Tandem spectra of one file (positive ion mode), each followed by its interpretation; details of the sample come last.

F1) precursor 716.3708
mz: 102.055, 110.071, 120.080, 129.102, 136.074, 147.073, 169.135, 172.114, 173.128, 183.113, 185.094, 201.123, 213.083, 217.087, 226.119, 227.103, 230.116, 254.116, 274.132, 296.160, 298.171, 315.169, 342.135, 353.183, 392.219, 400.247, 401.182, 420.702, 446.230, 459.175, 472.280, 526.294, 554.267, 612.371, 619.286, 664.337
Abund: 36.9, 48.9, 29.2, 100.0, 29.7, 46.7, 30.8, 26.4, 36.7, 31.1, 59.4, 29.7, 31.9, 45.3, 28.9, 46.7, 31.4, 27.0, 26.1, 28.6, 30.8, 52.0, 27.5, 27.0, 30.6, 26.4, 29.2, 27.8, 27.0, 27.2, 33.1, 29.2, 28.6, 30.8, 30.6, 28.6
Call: Formula only (level 4): C39H47F2N7O4, [M+H]+. Observed at 4.5 min.
Assigned peaks: 664.337 = C38H43FN7O3+ (loss of CH5FO); 353.183 = C22H23F2N2+; 201.123 = C9H17N2O3+; 173.128 = C8H17N2O2+; 172.114 = C9H15FNO+; 169.135 = C9H17N2O+; 147.073 = C6H9F2N2+; 110.071 = C5H8N3+; 102.055 = C4H8NO2+

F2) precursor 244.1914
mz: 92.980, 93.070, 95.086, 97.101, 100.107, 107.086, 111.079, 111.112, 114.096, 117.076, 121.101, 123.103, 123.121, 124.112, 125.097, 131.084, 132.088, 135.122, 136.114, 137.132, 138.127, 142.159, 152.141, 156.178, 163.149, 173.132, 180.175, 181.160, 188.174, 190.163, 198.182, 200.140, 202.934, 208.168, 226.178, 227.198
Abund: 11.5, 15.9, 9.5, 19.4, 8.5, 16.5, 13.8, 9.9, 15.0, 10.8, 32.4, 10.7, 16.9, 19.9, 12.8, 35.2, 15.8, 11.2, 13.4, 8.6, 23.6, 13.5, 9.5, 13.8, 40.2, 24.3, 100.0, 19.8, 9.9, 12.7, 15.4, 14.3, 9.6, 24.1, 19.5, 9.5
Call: Ion C13H26NO3+, likely [M+H]+ of C13H25NO3; structure open. Class: Fatty Acyls. Observed at 6.0 min.
Structure candidates for C13H25NO3 [M+H]+, most likely first: 13-amino-13-oxotridecanoic acid, NC(=O)CCCCCCCCCCCC(=O)O (in silico), p=0.19; not listed, p=0.81
Assigned peaks: 181.160 = C12H21O+ (loss of CH5NO2); 180.175 = C12H22N+ (loss of CH2O2 + H2O); 173.132 = C13H17+ (loss of H9NO3); 163.149 = C12H19+ (loss of CH7NO3); 142.159 = C9H20N+; 138.127 = C9H16N+; 137.132 = C10H17+; 131.084 = C10H11+; 125.097 = C8H13O+; 124.112 = C8H14N+; 121.101 = C9H13+; 107.086 = C8H11+; 97.101 = C7H13+; 95.086 = C7H11+; 93.070 = C7H9+

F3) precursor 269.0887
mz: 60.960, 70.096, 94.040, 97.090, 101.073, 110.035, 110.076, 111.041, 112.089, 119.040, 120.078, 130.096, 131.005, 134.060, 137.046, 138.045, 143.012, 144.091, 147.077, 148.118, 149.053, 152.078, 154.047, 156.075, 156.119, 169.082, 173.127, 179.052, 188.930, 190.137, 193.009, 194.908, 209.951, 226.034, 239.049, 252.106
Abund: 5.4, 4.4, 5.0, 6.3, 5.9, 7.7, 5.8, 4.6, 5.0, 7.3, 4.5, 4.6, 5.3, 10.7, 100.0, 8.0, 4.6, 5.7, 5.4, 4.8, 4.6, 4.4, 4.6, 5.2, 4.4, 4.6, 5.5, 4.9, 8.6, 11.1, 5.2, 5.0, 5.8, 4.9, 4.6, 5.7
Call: Ion C10H13N4O5+, likely [M+H]+ of C10H12N4O5; structure open. Class: Purine nucleosides. Observed at 1.0 min.
Structure candidates for C10H12N4O5 [M+H]+, most likely first: Inosine, O=c1nc[nH]c2c1ncn2C1OC(CO)C(O)C1O, p=0.23; Allopurinol riboside, OCC1OC(n2ncc3c(O)ncnc32)C(O)C1O, p=0.09; not listed, p=0.68
Assigned peaks: 137.046 = C5H5N4O+; 134.060 = C8H8NO+; 110.035 = C4H4N3O+; 94.040 = C4H4N3+

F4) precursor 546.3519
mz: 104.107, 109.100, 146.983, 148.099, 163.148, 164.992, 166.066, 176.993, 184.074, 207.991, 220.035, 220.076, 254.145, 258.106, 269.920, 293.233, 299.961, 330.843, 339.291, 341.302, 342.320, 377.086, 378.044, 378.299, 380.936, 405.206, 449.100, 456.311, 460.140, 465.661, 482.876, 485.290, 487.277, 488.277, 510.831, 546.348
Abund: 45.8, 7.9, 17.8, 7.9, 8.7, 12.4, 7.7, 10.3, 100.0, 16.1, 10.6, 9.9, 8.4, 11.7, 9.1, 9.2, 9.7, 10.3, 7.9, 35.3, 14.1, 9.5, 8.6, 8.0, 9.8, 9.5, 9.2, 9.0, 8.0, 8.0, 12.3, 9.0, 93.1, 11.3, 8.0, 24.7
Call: Ion formula C26H54NNaO7P+; adduct and structure open. Class: Glycerophospholipids. Observed at 9.5 min.
Assigned peaks: 546.348 = C26H54NNaO7P+ precursor; 488.277 = C22H44NNaO7P+ (loss of C4H10); 487.277 = C23H45NaO7P+ (loss of C3H9N); 339.291 = C21H39O3+; 220.035 = C5H12NNaO5P+; 176.993 = C3H7NaO5P+; 166.066 = C12H8N+; 164.992 = C2H7NaO5P+; 163.148 = C12H19+; 146.983 = C2H5NaO4P+; 104.107 = C5H14NO+

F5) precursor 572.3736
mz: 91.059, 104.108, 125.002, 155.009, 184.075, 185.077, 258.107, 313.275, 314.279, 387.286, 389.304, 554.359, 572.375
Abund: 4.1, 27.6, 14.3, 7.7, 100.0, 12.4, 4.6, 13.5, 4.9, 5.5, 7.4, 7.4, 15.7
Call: [M+H]+ of LPC 22:4, C30H54NO7P. Observed at 9.2 min.
Assigned peaks: 572.375 = C30H55NO7P+ precursor; 554.359 = C30H53NO6P+ (loss of H2O); 389.304 = C25H41O3+; 313.275 = C19H37O3+; 155.009 = C3H8O5P+; 104.108 = C5H14NO+

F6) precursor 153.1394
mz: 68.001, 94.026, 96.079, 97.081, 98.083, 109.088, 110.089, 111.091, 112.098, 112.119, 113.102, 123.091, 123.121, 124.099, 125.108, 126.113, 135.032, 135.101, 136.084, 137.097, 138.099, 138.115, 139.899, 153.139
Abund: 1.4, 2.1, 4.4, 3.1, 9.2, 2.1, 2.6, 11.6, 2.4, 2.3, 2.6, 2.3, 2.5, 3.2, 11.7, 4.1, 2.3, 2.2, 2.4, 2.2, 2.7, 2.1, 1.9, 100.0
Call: Ion formula C9H17N2+; adduct and structure open. Class: Azepanes. Observed at 16.2 min.
Assigned peaks: 153.139 = C9H17N2+ precursor; 125.108 = C7H13N2+ (loss of C2H4); 123.091 = C7H11N2+ (loss of C2H6); 111.091 = C6H11N2+ (loss of C3H6)

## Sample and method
Source: Homo sapiens
Acquired on: maXis
Preparation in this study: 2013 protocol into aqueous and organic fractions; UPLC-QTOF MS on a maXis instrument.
Method: aqueous extract, maXis
Material: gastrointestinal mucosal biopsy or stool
Project: Human dataset
Keywords: Human, Gastrointestinal tract
